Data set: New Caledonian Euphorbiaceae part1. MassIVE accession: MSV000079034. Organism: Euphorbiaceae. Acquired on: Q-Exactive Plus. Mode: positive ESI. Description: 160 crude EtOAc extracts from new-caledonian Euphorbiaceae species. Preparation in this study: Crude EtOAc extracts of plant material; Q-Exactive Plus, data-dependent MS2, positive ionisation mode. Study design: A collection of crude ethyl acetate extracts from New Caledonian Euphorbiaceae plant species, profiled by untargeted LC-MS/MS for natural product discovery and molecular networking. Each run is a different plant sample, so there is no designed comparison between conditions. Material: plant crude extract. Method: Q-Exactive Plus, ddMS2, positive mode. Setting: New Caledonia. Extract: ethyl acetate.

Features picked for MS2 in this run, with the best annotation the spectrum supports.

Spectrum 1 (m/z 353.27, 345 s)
(67.0550,739) (C5H7+); (79.0549,246) (C6H7+); (81.0705,1000) (C6H9+); (93.0704,527) (C7H9+); (95.0861,909) (C7H11+); (107.0860,569) (C8H11+); (109.1016,543) (C8H13+); (119.0859,198) (C9H11+); (121.1015,534); (123.1170,277) (C9H15+); (131.0858,250) (C10H11+); (133.1015,236) (C10H13+); (135.1171,511) (C10H15+); (145.1013,212) (C11H13+); (149.1327,399) (C11H17+); (159.1171,195) (C12H15+ loss of C9H22O4); (173.1328,264) (C13H17+ loss of C8H20O4); (261.2216,477) (C18H29O+ loss of C3H8O3)
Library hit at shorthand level: MG 18:3 | C21H36O4 | [M+H]+. Compound class: monoacylglycerol.

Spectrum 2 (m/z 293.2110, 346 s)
(55.0550,577) (C4H7+); (67.0549,401) (C5H7+); (69.0705,265) (C5H9+); (79.0548,447) (C6H7+); (81.0705,395) (C6H9+); (93.0705,386) (C7H9+); (95.0860,267) (C7H11+ loss of C11H18O3); (97.1017,277) (C7H13+ loss of C11H16O3); (105.0702,319) (C8H9+ loss of C10H20O3); (107.0496,798) (C7H7O+ loss of C11H22O2); (107.0859,573) (C8H11+ loss of C10H18O3); (109.1015,322) (C8H13+ loss of C10H16O3); (119.0859,352) (C9H11+ loss of C9H18O3); (125.0600,771); (133.1015,308) (C10H13+ loss of C8H16O3); (147.1169,282) (C11H15+ loss of C7H14O3); (149.0963,1000) (C10H13O+ loss of C8H16O2); (275.2008,290) (C18H27O2+ loss of H2O)
FA 18:3;O2, C18H30O4, [M+H-H2O]+ (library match). (fatty acid)

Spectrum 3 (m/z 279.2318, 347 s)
(55.0549,43) (C4H7+); (67.0549,772) (C5H7+); (69.0705,93) (C5H9+); (79.0546,64) (C6H7+); (81.0704,1000) (C6H9+ loss of C12H22O2); (83.0860,75) (C6H11+ loss of C12H20O2); (93.0703,121) (C7H9+ loss of C11H22O2); (95.0859,895) (C7H11+ loss of C11H20O2); (96.0894,54); (107.0858,113) (C8H11+ loss of C10H20O2); (109.1014,307) (C8H13+ loss of C10H18O2); (121.1014,97); (123.1169,164) (C9H15+ loss of C9H16O2); (131.0858,54) (C10H11+ loss of C8H20O2); (135.1167,78) (C10H15+ loss of C8H16O2); (137.1324,62) (C10H17+ loss of C8H14O2); (149.1325,50) (C11H17+ loss of C7H14O2); (173.1324,56)
[M+H-H2O]+ of FA 18:2;O, C18H32O3; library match, given at the level the spectrum supports. The places of the oxygens and of any double bond are not determined. Belongs to fatty acid.

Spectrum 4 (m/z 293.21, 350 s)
(55.0550,270) (C4H7+); (67.0549,378) (C5H7+); (69.0705,223) (C5H9+); (71.0860,230); (79.0547,340) (C6H7+); (81.0704,528) (C6H9+); (93.0704,363) (C7H9+); (95.0494,351) (C6H7O+ loss of C12H22O2); (95.0859,462) (C7H11+ loss of C11H18O3); (105.0702,278) (C8H9+ loss of C10H20O3); (107.0855,276) (C8H11+ loss of C10H18O3); (109.1012,264) (C8H13+ loss of C10H16O3); (119.0857,219) (C9H11+ loss of C9H18O3); (121.1012,247); (149.0964,257) (C10H13O+ loss of C8H16O2); (151.1116,1000) (C10H15O+ loss of C8H14O2); (252.1010,315); (293.2113,961) (C18H29O3+ precursor)
[M+H-H2O]+ of FA 18:3;O2, C18H30O4; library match, given at the level the spectrum supports. Belongs to fatty acid.

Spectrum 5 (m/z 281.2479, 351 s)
(55.0549,352) (C4H7+); (57.0706,291) (C4H9+); (67.0548,751) (C5H7+); (69.0705,798) (C5H9+); (81.0704,1000) (C6H9+); (82.0737,261); (83.0860,730) (C6H11+ loss of C12H22O2); (93.0702,229) (C7H9+ loss of C11H24O2); (95.0859,964) (C7H11+ loss of C11H22O2); (96.0892,302); (97.1015,552) (C7H13+ loss of C11H20O2); (107.0858,249) (C8H11+ loss of C10H22O2); (109.1014,444) (C8H13+ loss of C10H20O2); (119.0856,190) (C9H11+ loss of C9H22O2); (121.1013,249); (123.1168,213) (C9H15+ loss of C9H18O2); (133.1012,220) (C10H13+ loss of C8H20O2); (135.1168,242) (C10H15+ loss of C8H18O2)
[M+H]+ of C18H32O2. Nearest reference: FA 18:2; the fit is partial. Compound class: fatty acid.

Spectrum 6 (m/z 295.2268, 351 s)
(67.0550,455) (C5H7+); (71.0862,1000) (C5H11+); (79.0548,381) (C6H7+); (81.0705,527) (C6H9+); (83.0860,199) (C6H11+); (93.0704,608) (C7H9+); (95.0861,454) (C7H11+); (99.0809,509) (C6H11O+ loss of C12H20O2); (105.0702,201) (C8H9+ loss of C10H22O3); (107.0859,435) (C8H11+ loss of C10H20O3); (109.1016,186) (C8H13+ loss of C10H18O3); (119.0859,175) (C9H11+ loss of C9H20O3); (121.1013,403); (133.1013,178) (C10H13+ loss of C8H18O3); (135.1170,407) (C10H15+ loss of C8H16O3); (151.1119,301) (C10H15O+ loss of C8H16O2); (161.1325,221) (C12H17+ loss of C6H14O3); (179.1432,677) (C12H19O+ loss of C6H12O2)
C18H30O3, seen as [M+H]+: FA 18:3;O. Compound class: fatty acid.

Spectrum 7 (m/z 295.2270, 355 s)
(55.0550,189) (C4H7+); (67.0548,304) (C5H7+); (69.0706,191) (C5H9+); (71.0862,1000) (C5H11+); (79.0549,245) (C6H7+); (81.0704,397) (C6H9+); (91.0547,225) (C7H7+); (93.0704,577) (C7H9+); (95.0860,306) (C7H11+); (99.0808,491) (C6H11O+ loss of C12H20O2); (105.0704,226) (C8H9+ loss of C10H22O3); (107.0859,271) (C8H11+ loss of C10H20O3); (121.1015,202); (135.1171,262) (C10H15+ loss of C8H16O3); (147.1173,189) (C11H15+ loss of C7H16O3); (151.1117,344) (C10H15O+ loss of C8H16O2); (161.1325,194) (C12H17+ loss of C6H14O3); (179.1433,215) (C12H19O+ loss of C6H12O2)
FA 18:3;O, C18H30O3, [M+H]+ (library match). Class: fatty acid.

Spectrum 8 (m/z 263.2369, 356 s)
(57.0706,212) (C4H9+); (67.0548,515) (C5H7+ loss of C13H24O); (69.0705,208) (C5H9+ loss of C13H22O); (81.0703,949) (C6H9+ loss of C12H22O); (93.0702,304) (C7H9+ loss of C11H22O); (95.0858,1000) (C7H11+ loss of C11H20O); (107.0858,258) (C8H11+ loss of C10H20O); (109.1014,710) (C8H13+ loss of C10H18O); (119.0857,249) (C9H11+ loss of C9H20O); (121.1012,323); (123.1169,335) (C9H15+ loss of C9H16O); (133.1010,337) (C10H13+ loss of C8H18O); (135.1167,239) (C10H15+ loss of C8H16O); (147.1167,271) (C11H15+ loss of C7H16O); (161.1324,226) (C12H17+ loss of C6H14O); (245.2262,417) (C18H29+ loss of H2O); (248.0314,329); (263.2368,334) (C18H31O+ precursor)
Level 2: 2,4,6-Tri-tert-butylphenol | C18H30O | [M+H]+ | CC(C)(C)c1cc(C(C)(C)C)c(O)c(C(C)(C)C)c1. Class: Benzene and substituted derivatives.

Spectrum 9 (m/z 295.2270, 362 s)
(55.0550,348) (C4H7+); (57.0706,866) (C4H9+); (67.0548,777) (C5H7+); (69.0705,743) (C5H9+); (79.0547,474) (C6H7+); (81.0340,544) (C5H5O+); (81.0703,868) (C6H9+); (83.0496,335) (C5H7O+); (93.0703,784) (C7H9+); (95.0495,718) (C6H7O+); (95.0860,656) (C7H11+); (105.0702,401) (C8H9+ loss of C10H22O3); (107.0858,623) (C8H11+ loss of C10H20O3); (109.1015,559) (C8H13+ loss of C10H18O3); (121.1012,363); (133.1010,533) (C10H13+ loss of C8H18O3); (147.1169,363) (C11H15+ loss of C7H16O3); (151.1116,1000) (C10H15O+ loss of C8H16O2)
FA 18:3;O, C18H30O3, [M+H]+ (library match). (fatty acid)

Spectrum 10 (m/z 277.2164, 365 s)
(67.0548,416) (C5H7+); (69.0705,374) (C5H9+); (79.0547,515) (C6H7+ loss of C12H22O2); (81.0340,209) (C5H5O+ loss of C13H24O); (81.0703,561) (C6H9+ loss of C12H20O2); (91.0546,210) (C7H7+ loss of C11H22O2); (93.0702,1000) (C7H9+ loss of C11H20O2); (95.0495,246) (C6H7O+ loss of C12H22O); (95.0858,362) (C7H11+ loss of C11H18O2); (105.0701,273) (C8H9+ loss of C10H20O2); (107.0857,568) (C8H11+ loss of C10H18O2); (119.0856,232) (C9H11+ loss of C9H18O2); (121.1012,319); (133.1011,222) (C10H13+ loss of C8H16O2); (135.1169,261) (C10H15+ loss of C8H14O2); (137.0596,309); (147.1167,247) (C11H15+ loss of C7H14O2); (277.2158,526) (C18H29O2+ precursor)
FA 18:4, C18H28O2, [M+H]+ (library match). Compound class: fatty acid.

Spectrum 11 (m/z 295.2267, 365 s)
(67.0548,612) (C5H7+); (69.0705,758) (C5H9+); (79.0547,488) (C6H7+); (81.0340,423) (C5H5O+); (81.0704,700) (C6H9+); (83.0860,280) (C6H11+); (91.0547,289) (C7H7+); (93.0703,784) (C7H9+); (95.0495,624) (C6H7O+); (95.0859,317) (C7H11+); (105.0701,298) (C8H9+ loss of C10H22O3); (107.0857,666) (C8H11+ loss of C10H20O3); (109.0650,295) (C7H9O+ loss of C11H22O2); (109.1012,332) (C8H13+ loss of C10H18O3); (133.1010,441) (C10H13+ loss of C8H18O3); (151.1116,1000) (C10H15O+ loss of C8H16O2); (161.1323,279) (C12H17+ loss of C6H14O3); (277.2162,395) (C18H29O2+ loss of H2O)
[M+H]+ of FA 18:3;O, C18H30O3; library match, given at the level the spectrum supports. Class: fatty acid.

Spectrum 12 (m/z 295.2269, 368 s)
(57.0706,636) (C4H9+); (67.0549,866) (C5H7+); (69.0705,1000) (C5H9+); (71.0861,553) (C5H11+); (79.0549,508) (C6H7+); (81.0340,440) (C5H5O+); (81.0704,984) (C6H9+); (83.0861,438) (C6H11+); (93.0702,902) (C7H9+); (95.0497,573) (C6H7O+); (95.0859,671) (C7H11+); (105.0702,491) (C8H9+ loss of C10H22O3); (107.0858,635) (C8H11+ loss of C10H20O3); (109.1014,424) (C8H13+ loss of C10H18O3); (119.0858,419) (C9H11+ loss of C9H20O3); (123.0806,390) (C8H11O+ loss of C10H20O2); (133.1013,515) (C10H13+ loss of C8H18O3); (151.1118,714) (C10H15O+ loss of C8H16O2)
FA 18:3;O, C18H30O3, [M+H]+ (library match). Only the carbons, unsaturation and extra oxygens of the chain are known. Class: fatty acid.

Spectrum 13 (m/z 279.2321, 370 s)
(55.0550,67) (C4H7+); (57.0706,58) (C4H9+); (67.0549,537) (C5H7+); (69.0705,105) (C5H9+); (71.0860,67) (C5H11+); (79.0547,69) (C6H7+); (81.0704,743) (C6H9+ loss of C12H22O2); (83.0860,72) (C6H11+ loss of C12H20O2); (85.1016,68) (C6H13+ loss of C12H18O2); (93.0703,106) (C7H9+ loss of C11H22O2); (95.0859,1000) (C7H11+ loss of C11H20O2); (107.0859,77) (C8H11+ loss of C10H20O2); (109.1014,503) (C8H13+ loss of C10H18O2); (121.1014,86); (123.1170,128) (C9H15+ loss of C9H16O2); (133.1011,46) (C10H13+ loss of C8H18O2); (135.1169,58) (C10H15+ loss of C8H16O2); (149.0235,74)
[M+H-H2O]+ of FA 18:2;O, C18H32O3; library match, given at the level the spectrum supports. (fatty acid)

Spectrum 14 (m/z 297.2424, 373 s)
(55.0549,165) (C4H7+); (57.0705,598) (C4H9+); (67.0548,717) (C5H7+); (69.0704,306) (C5H9+); (81.0703,1000) (C6H9+); (83.0860,196) (C6H11+); (93.0701,230) (C7H9+); (95.0858,991) (C7H11+); (97.1015,203) (C7H13+); (107.0857,260) (C8H11+ loss of C10H22O3); (109.1014,534) (C8H13+ loss of C10H20O3); (121.1014,242); (135.1167,221) (C10H15+ loss of C8H18O3); (169.1222,883); (241.1219,250); (255.1013,643); (256.1093,270); (269.1170,170)
Tentative: FA 18:2;O (C18H32O3, [M+H]+). The places of the oxygens and of any double bond are not determined. Belongs to fatty acid.

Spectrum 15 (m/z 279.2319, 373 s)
(55.0550,121) (C4H7+); (57.0706,344) (C4H9+); (63.8873,75); (67.0549,921) (C5H7+); (69.0705,155) (C5H9+); (79.0548,103) (C6H7+); (81.0704,1000) (C6H9+ loss of C12H22O2); (83.0860,104) (C6H11+ loss of C12H20O2); (93.0703,148) (C7H9+ loss of C11H22O2); (95.0859,878) (C7H11+ loss of C11H20O2); (107.0859,135) (C8H11+ loss of C10H20O2); (109.1015,697) (C8H13+ loss of C10H18O2); (119.0857,76) (C9H11+ loss of C9H20O2); (121.1013,137); (123.1170,245) (C9H15+ loss of C9H16O2); (135.1170,140) (C10H15+ loss of C8H16O2); (137.1325,72) (C10H17+ loss of C8H14O2); (169.1225,342)
FA 18:2;O, C18H32O3, [M+H-H2O]+ (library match). Class: fatty acid.

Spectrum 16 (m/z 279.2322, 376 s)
(55.0186,140); (55.0550,153) (C4H7+); (57.0706,245) (C4H9+); (67.0549,793) (C5H7+); (69.0705,431) (C5H9+); (79.0548,190) (C6H7+); (81.0704,1000) (C6H9+ loss of C12H22O2); (83.0860,140) (C6H11+ loss of C12H20O2); (93.0703,301) (C7H9+ loss of C11H22O2); (95.0859,886) (C7H11+ loss of C11H20O2); (97.1015,106) (C7H13+ loss of C11H18O2); (107.0859,257) (C8H11+ loss of C10H20O2); (109.1015,608) (C8H13+ loss of C10H18O2); (121.1014,233); (123.1169,215) (C9H15+ loss of C9H16O2); (135.1169,208) (C10H15+ loss of C8H16O2); (139.1118,142); (169.1224,153)
C18H32O3, seen as [M+H-H2O]+: FA 18:2;O. Only the carbons, unsaturation and extra oxygens of the chain are known. (fatty acid)

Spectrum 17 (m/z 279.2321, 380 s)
(55.0186,465); (55.0550,253) (C4H7+); (57.0707,218) (C4H9+); (67.0549,747) (C5H7+); (69.0706,1000) (C5H9+); (79.0548,280) (C6H7+); (81.0705,844) (C6H9+ loss of C12H22O2); (83.0861,487) (C6H11+ loss of C12H20O2); (93.0704,591) (C7H9+ loss of C11H22O2); (95.0860,769) (C7H11+ loss of C11H20O2); (97.0652,181) (C6H9O+ loss of C12H22O); (97.1017,137) (C7H13+ loss of C11H18O2); (107.0859,521) (C8H11+ loss of C10H20O2); (109.1016,414) (C8H13+ loss of C10H18O2); (121.1014,424); (123.1171,134) (C9H15+ loss of C9H16O2); (135.1170,442) (C10H15+ loss of C8H16O2); (153.1275,417)
C18H32O3, seen as [M+H-H2O]+: FA 18:2;O. Belongs to fatty acid.

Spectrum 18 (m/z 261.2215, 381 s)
(67.0548,471) (C5H7+ loss of C13H22O); (69.0705,293) (C5H9+ loss of C13H20O); (79.0547,366) (C6H7+ loss of C12H22O); (81.0704,674) (C6H9+ loss of C12H20O); (93.0703,585) (C7H9+ loss of C11H20O); (95.0859,711) (C7H11+ loss of C11H18O); (107.0858,550) (C8H11+ loss of C10H18O); (109.1014,286) (C8H13+ loss of C10H16O); (121.1013,614); (131.0855,333) (C10H11+ loss of C8H18O); (135.1168,424) (C10H15+ loss of C8H14O); (145.1011,252) (C11H13+ loss of C7H16O); (149.0959,340) (C10H13O+ loss of C8H16); (149.1325,281) (C11H17+ loss of C7H12O); (159.1168,266) (C12H15+ loss of C6H14O); (161.1324,262) (C12H17+ loss of C6H12O); (243.2105,566) (C18H27+ loss of H2O); (261.2211,1000) (C18H29O+ precursor)
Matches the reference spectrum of FA 18:3: C18H30O2, ion [M+H-H2O]+. Class: fatty acid.

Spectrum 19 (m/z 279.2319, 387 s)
(55.0186,181); (55.0549,280) (C4H7+); (57.0706,214) (C4H9+); (67.0548,759) (C5H7+); (69.0704,522) (C5H9+); (79.0547,368) (C6H7+); (81.0704,997) (C6H9+ loss of C12H22O2); (83.0860,563) (C6H11+ loss of C12H20O2); (93.0703,620) (C7H9+ loss of C11H22O2); (95.0859,1000) (C7H11+ loss of C11H20O2); (97.1016,220) (C7H13+ loss of C11H18O2); (107.0858,611) (C8H11+ loss of C10H20O2); (109.1013,404) (C8H13+ loss of C10H18O2); (121.1013,796); (123.1170,173) (C9H15+ loss of C9H16O2); (135.1167,570) (C10H15+ loss of C8H16O2); (149.1324,253) (C11H17+ loss of C7H14O2); (233.2263,154)
C18H32O3, seen as [M+H-H2O]+: FA 18:2;O. Compound class: fatty acid.

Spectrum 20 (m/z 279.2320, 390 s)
(55.0549,158) (C4H7+); (57.0705,267) (C4H9+); (67.0548,866) (C5H7+); (69.0704,405) (C5H9+); (71.0861,120) (C5H11+); (79.0546,193) (C6H7+); (81.0703,1000) (C6H9+ loss of C12H22O2); (83.0859,295) (C6H11+ loss of C12H20O2); (93.0702,379) (C7H9+ loss of C11H22O2); (95.0858,923) (C7H11+ loss of C11H20O2); (97.1016,131) (C7H13+ loss of C11H18O2); (107.0857,334) (C8H11+ loss of C10H20O2); (109.1013,516) (C8H13+ loss of C10H18O2); (121.1012,417); (123.1168,198) (C9H15+ loss of C9H16O2); (135.1167,300) (C10H15+ loss of C8H16O2); (149.0231,270); (149.1324,139) (C11H17+ loss of C7H14O2)
Lipid FA 18:2;O (C18H32O3, [M+H-H2O]+), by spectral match. Compound class: fatty acid.

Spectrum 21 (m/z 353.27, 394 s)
(67.0549,674) (C5H7+); (79.0549,270) (C6H7+); (81.0705,1000) (C6H9+); (93.0704,535) (C7H9+); (95.0860,914) (C7H11+); (105.0703,176) (C8H9+); (107.0860,540) (C8H11+); (109.1016,561) (C8H13+); (121.1015,583); (123.1171,313) (C9H15+); (131.0857,271) (C10H11+); (133.1013,186) (C10H13+); (135.1170,458) (C10H15+); (145.1013,198) (C11H13+); (149.1327,365) (C11H17+); (159.1171,214) (C12H15+ loss of C9H22O4); (173.1327,260) (C13H17+ loss of C8H20O4); (261.2216,477) (C18H29O+ loss of C3H8O3)
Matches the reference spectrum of MG 18:3: C21H36O4, ion [M+H]+. Class: monoacylglycerol.

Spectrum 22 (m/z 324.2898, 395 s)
(55.0550,29) (C4H7+); (62.0608,1000) (C2H8NO+); (67.0549,105) (C5H7+); (69.0706,70) (C5H9+); (81.0705,128) (C6H9+); (83.0862,37) (C6H11+); (93.0705,30) (C7H9+); (95.0860,129) (C7H11+); (97.1018,25) (C7H13+); (107.0862,22) (C8H11+); (109.1015,61) (C8H13+); (121.1016,27); (123.1174,26) (C9H15+); (133.1019,27) (C10H13+ loss of C10H25NO2); (306.2802,32) (C20H36NO+ loss of H2O)
NAE 18:2, C20H37NO2, [M+H]+ (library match). Compound class: N-acylethanolamine.

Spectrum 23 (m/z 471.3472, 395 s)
(63.9189,655); (81.0704,398) (C6H9+); (95.0861,1000) (C7H11+); (107.0860,433) (C8H11+); (109.1015,879) (C8H13+); (119.0857,521) (C9H11+); (121.1014,698); (123.1170,822) (C9H15+); (133.1013,566) (C10H13+); (135.1169,472) (C10H15+); (163.1479,421); (173.1330,460) (C13H17+); (175.1481,650) (C13H19+); (187.1484,750) (C14H19+); (189.1641,789) (C14H21+); (215.1796,565); (229.1953,841); (411.3272,446)
Level 3: C30H46O4 | [M+H]+ | enoxolone or isomer | CC1(C(=O)O)CCC2(C)CCC3(C)C(=CC(=O)C4C5(C)CCC(O)C(C)(C)C5CCC43C)C2C1 The spectrum does not separate it from CC1(C(=O)O)CCC2(C)CCC3(C)C(=C2C1)CC(=O)C1C2(C)CCC(O)C(C)(C)C2CCC13C. Compound class: Prenol lipids.

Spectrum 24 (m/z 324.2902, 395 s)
(55.0549,39) (C4H7+); (57.0706,31) (C4H9+); (62.0607,1000) (C2H8NO+); (63.0640,38); (67.0548,108) (C5H7+); (69.0705,61) (C5H9+); (79.0547,25) (C6H7+); (81.0704,132) (C6H9+); (83.0860,41) (C6H11+); (93.0703,30) (C7H9+); (95.0859,124) (C7H11+); (97.1015,31) (C7H13+); (107.0857,29) (C8H11+); (109.1013,70) (C8H13+); (119.0856,22) (C9H11+); (121.1012,29); (123.1168,28) (C9H15+); (306.2782,28)
NAE 18:2, C20H37NO2, [M+H]+ (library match). (N-acylethanolamine)

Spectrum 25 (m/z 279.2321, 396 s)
(55.0549,75) (C4H7+); (57.0705,73) (C4H9+); (67.0549,771) (C5H7+); (69.0705,156) (C5H9+); (79.0548,79) (C6H7+); (81.0704,1000) (C6H9+ loss of C12H22O2); (83.0860,95) (C6H11+ loss of C12H20O2); (93.0703,125) (C7H9+ loss of C11H22O2); (95.0859,870) (C7H11+ loss of C11H20O2); (107.0858,142) (C8H11+ loss of C10H20O2); (109.1014,343) (C8H13+ loss of C10H18O2); (121.1013,146); (123.1169,156) (C9H15+ loss of C9H16O2); (135.1169,113) (C10H15+ loss of C8H16O2); (137.1325,90) (C10H17+ loss of C8H14O2); (149.0234,112); (149.1325,76) (C11H17+ loss of C7H14O2); (173.1323,71)
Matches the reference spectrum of FA 18:2;O: C18H32O3, ion [M+H-H2O]+. The places of the oxygens and of any double bond are not determined. Belongs to fatty acid.

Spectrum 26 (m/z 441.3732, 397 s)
(69.0704,336) (C5H9+); (81.0703,496) (C6H9+); (83.0860,274) (C6H11+); (93.0702,272) (C7H9+); (95.0859,1000) (C7H11+); (105.0338,257); (107.0858,634) (C8H11+); (109.1014,961) (C8H13+); (119.0856,336) (C9H11+); (121.1012,638); (123.1168,374) (C9H15+); (125.0961,249) (C8H13O+); (133.1011,344) (C10H13+); (135.1167,433) (C10H15+); (147.1167,379) (C11H15+); (149.1324,353) (C11H17+); (159.1166,275) (C12H15+); (161.1323,323) (C12H17+)
[M+H]+ of C30H48O2. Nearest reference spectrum 22-Hydoxy-2-hopen-1-one, CC(C)(O)C1CCC2(C)C1CCC1(C)C2CCC2C3(C)C(=O)C=CC(C)(C)C3CCC21C; the fit is partial, so an isomer is as likely.

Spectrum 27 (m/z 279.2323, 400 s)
(55.0551,85) (C4H7+); (57.0707,102) (C4H9+); (67.0550,792) (C5H7+); (69.0706,163) (C5H9+); (79.0550,80) (C6H7+); (81.0705,1000) (C6H9+ loss of C12H22O2); (83.0861,86) (C6H11+ loss of C12H20O2); (85.1018,84) (C6H13+ loss of C12H18O2); (93.0704,166) (C7H9+ loss of C11H22O2); (95.0861,894) (C7H11+ loss of C11H20O2); (107.0860,147) (C8H11+ loss of C10H20O2); (109.1017,373) (C8H13+ loss of C10H18O2); (121.1017,154); (123.1172,171) (C9H15+ loss of C9H16O2); (135.1171,131) (C10H15+ loss of C8H16O2); (137.1329,81) (C10H17+ loss of C8H14O2); (149.0236,107); (173.1331,72)
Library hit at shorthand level: FA 18:2;O | C18H32O3 | [M+H-H2O]+. Belongs to fatty acid.

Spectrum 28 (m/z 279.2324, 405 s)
(55.0550,99) (C4H7+); (57.0707,119) (C4H9+); (67.0549,784) (C5H7+); (69.0706,187) (C5H9+); (79.0548,107) (C6H7+); (81.0705,1000) (C6H9+ loss of C12H22O2); (83.0862,115) (C6H11+ loss of C12H20O2); (93.0704,200) (C7H9+ loss of C11H22O2); (95.0861,852) (C7H11+ loss of C11H20O2); (97.1018,72) (C7H13+ loss of C11H18O2); (107.0860,172) (C8H11+ loss of C10H20O2); (109.1016,355) (C8H13+ loss of C10H18O2); (121.1016,164); (123.1171,171) (C9H15+ loss of C9H16O2); (135.1169,116) (C10H15+ loss of C8H16O2); (137.1327,88) (C10H17+ loss of C8H14O2); (149.0235,182); (149.1329,76) (C11H17+ loss of C7H14O2)
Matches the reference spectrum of FA 18:2;O: C18H32O3, ion [M+H-H2O]+. Class: fatty acid.

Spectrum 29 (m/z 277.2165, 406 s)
(55.0549,157) (C4H7+); (67.0549,264) (C5H7+); (69.0705,192) (C5H9+); (79.0548,555) (C6H7+ loss of C12H22O2); (81.0704,428) (C6H9+ loss of C12H20O2); (83.0861,126) (C6H11+ loss of C12H18O2); (91.0547,129) (C7H7+ loss of C11H22O2); (93.0703,1000) (C7H9+ loss of C11H20O2); (95.0860,339) (C7H11+ loss of C11H18O2); (105.0702,138) (C8H9+ loss of C10H20O2); (107.0858,649) (C8H11+ loss of C10H18O2); (109.1015,187) (C8H13+ loss of C10H16O2); (119.0857,175) (C9H11+ loss of C9H18O2); (121.1014,605); (133.1012,178) (C10H13+ loss of C8H16O2); (135.1169,641) (C10H15+ loss of C8H14O2); (149.1325,257) (C11H17+ loss of C7H12O2); (277.2168,127) (C18H29O2+ precursor)
C18H30O3, seen as [M+H-H2O]+: FA 18:3;O. Only the carbons, unsaturation and extra oxygens of the chain are known. Class: fatty acid.
